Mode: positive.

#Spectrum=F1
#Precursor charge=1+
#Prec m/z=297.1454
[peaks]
56.0497 | 45 "C3H6N+",
57.0703 | 45 "C4H9+",
67.0543 | 58 "C5H7+",
69.0699 | 52 "C5H9+",
70.0651 | 60 "C4H8N+",
84.0809 | 694 "C5H10N+",
86.0964 | 84 "C5H12N+",
95.0855 | 47 "C7H11+",
96.0446 | 75 "C5H6NO+",
100.0757 | 54 "C5H10NO+",
114.0662 | 60,
126.0554 | 214 "C6H8NO2+",
126.0913 | 55 "C7H12NO+",
130.0864 | 114 "C6H12NO2+",
183.1324 | 59,
191.1180 | 201 "C11H15N2O+",
192.1216 | 174,
234.1596 | 77,
251.1390 | 72 "C13H19N2O3+",
252.0895 | 41,
252.1708 | 54,
254.1504 | 47,
255.1312 | 43,
255.1548 | 62,
264.0492 | 59,
279.0737 | 320,
279.2327 | 64,
297.1445 | 1000 "C14H21N2O5+ precursor"
END
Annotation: Likely formula C14H20N2O5 ([M+H]+, ion C14H21N2O5+). Retention time: 3.2 min.

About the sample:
Organism: Mus musculus
Mass spectrometer: Q Exactive
Study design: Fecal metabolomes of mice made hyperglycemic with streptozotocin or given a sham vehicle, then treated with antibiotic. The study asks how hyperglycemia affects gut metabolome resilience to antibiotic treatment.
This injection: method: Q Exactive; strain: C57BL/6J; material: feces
Data set: Hyperglycemic Gut Antibiotic Resilience
Repository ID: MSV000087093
